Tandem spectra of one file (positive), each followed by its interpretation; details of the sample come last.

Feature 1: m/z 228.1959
Major, above 25% of base peak:
67.0550 [C5H7+ loss of C8H19NO2], 81.0705 [C6H9+ loss of C7H17NO2], 83.0862 [C6H11+ loss of C7H15NO2], 95.0860 [C7H11+ loss of C6H15NO2], 97.1017 [C7H13+ loss of C6H13NO2], 109.1015 [C8H13+ loss of C5H13NO2], 175.1482 [C13H19+ loss of 2 H2O + NH3]
Minor, below 25%:
55.0551 [C4H7+ loss of C9H19NO2], 69.0706 [C5H9+ loss of C8H17NO2], 93.0704 [C7H9+ loss of C6H17NO2], 96.0894, 97.0653 [C6H9O+ loss of C7H17NO], 107.0859 [C8H11+ loss of C5H15NO2], 111.0808 [C7H11O+ loss of C6H15NO], 119.0858 [C9H11+ loss of C4H15NO2], 133.1013 [C10H13+ loss of C3H13NO2], 137.0961, 147.1169 [C11H15+ loss of C2H11NO2], 151.1482 [C11H19+ loss of C2H7NO2], 176.1515, 193.1588 [C13H21O+ loss of H2O + NH3], 228.1959 [C13H26NO2+ precursor]
-> The ion is C13H26NO2+. Class: Fatty Acyls. Estimated probability 1.00. RT = 4.2 min

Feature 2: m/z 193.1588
Major, above 25% of base peak:
67.0550 [C5H7+ loss of C8H14O], 79.0549 [C6H7+ loss of C7H14O], 81.0341 [C5H5O+ loss of C8H16], 81.0705 [C6H9+ loss of C7H12O], 83.0861 [C6H11+ loss of C7H10O], 91.0547 [C7H7+ loss of C6H14O], 93.0704 [C7H9+ loss of C6H12O], 95.0860 [C7H11+ loss of C6H10O], 107.0860 [C8H11+ loss of C5H10O], 107.9602, 130.0171, 133.1014 [C10H13+ loss of C3H8O], 135.0443, 135.1169 [C10H15+ loss of C3H6O], 149.0598, 149.1327 [C11H17+ loss of C2H4O], 159.1170 [C12H15+ loss of CH6O], 175.1482 [C13H19+ loss of H2O], 177.1273 [C12H17O+ loss of CH4]
Minor, below 25%:
69.0706 [C5H9+ loss of C8H12O], 121.1013 [C9H13+ loss of C4H8O], 129.0203
-> The ion is C13H21O+. Possibly formed in the source. Estimated probability 1.00. RT = 4.1 min

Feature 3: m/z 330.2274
Major, above 25% of base peak:
95.0861 [C7H11+], 121.1015 [C9H13+], 259.1693 [C17H23O2+ loss of H9NO3], 277.1799 [C17H25O3+ loss of 2 H2O + NH3], 295.1906 [C17H27O4+ loss of H2O + NH3]
Minor, below 25%:
67.0550 [C5H7+], 81.0705 [C6H9+], 83.0862 [C6H11+], 93.0704 [C7H9+], 107.0859 [C8H11+], 125.0963 [C8H13O+], 131.0855 [C10H11+ loss of C7H21NO5], 133.1014 [C10H13+ loss of C7H19NO5], 135.1170 [C10H15+ loss of C7H17NO5], 161.0962 [C11H13O+ loss of C6H19NO4], 213.1639 [C16H21+ loss of CH11NO5], 231.1743 [C16H23O+ loss of CH9NO4], 241.1587 [C17H21O+ loss of H11NO4], 249.1853 [C16H25O2+ loss of CH7NO3], 260.1726, 277.2160, 278.1832
-> C17H32NO5+; most likely C17H28O5 as [M+NH4]+. No structure assigned. Estimated probability 0.88. RT = 4.2 min

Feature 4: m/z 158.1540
Major, above 25% of base peak:
102.0918 [C5H12NO+ loss of C4H8], 158.1540 [C9H20NO+ precursor]
Minor, below 25%:
55.9352, 57.0707 [C4H9+ loss of C5H11NO], 70.0658 [C4H8N+ loss of C5H12O], 72.0814 [C4H10N+ loss of C5H10O], 72.9378, 78.9977, 90.9772, 95.0860 [C7H11+ loss of C2H9NO], 97.0081, 98.0969 [C6H12N+ loss of C3H8O], 103.0950, 106.9923, 113.9640, 125.0027, 128.9509, 131.9744, 135.9454, 146.9613
-> The ion is C9H20NO+. Estimated probability 1.00. RT = 4.1 min

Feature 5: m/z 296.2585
Major, above 25% of base peak:
57.0707 [C4H9+], 67.0550 [C5H7+], 69.0706 [C5H9+], 81.0706 [C6H9+], 83.0862 [C6H11+], 93.0704 [C7H9+], 95.0861 [C7H11+], 105.0339 [C7H5O+ loss of C11H29NO], 107.0859 [C8H11+ loss of C10H23NO2], 109.1016 [C8H13+ loss of C10H21NO2], 121.1014 [C9H13+ loss of C9H21NO2], 127.1121 [C8H15O+ loss of C10H19NO], 135.1170 [C10H15+ loss of C8H19NO2], 149.1324 [C11H17+ loss of C7H17NO2], 163.0757, 233.2271 [C17H29+ loss of CH5NO2], 261.2218 [C18H29O+ loss of H2O + NH3], 279.2321 [C18H31O2+ loss of NH3]
Minor, below 25%:
55.0551 [C4H7+], 97.1017 [C7H13+ loss of C11H21NO2], 119.0858 [C9H11+ loss of C9H23NO2], 243.2110 [C18H27+ loss of 2 H2O + NH3]
-> The ion is C18H34NO2+. Estimated probability 1.00. RT = 4.2 min

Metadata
Source: Homo sapiens
MS platform: Q Exactive
Study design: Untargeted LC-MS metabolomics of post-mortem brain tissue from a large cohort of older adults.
Material: brain tissue
Study: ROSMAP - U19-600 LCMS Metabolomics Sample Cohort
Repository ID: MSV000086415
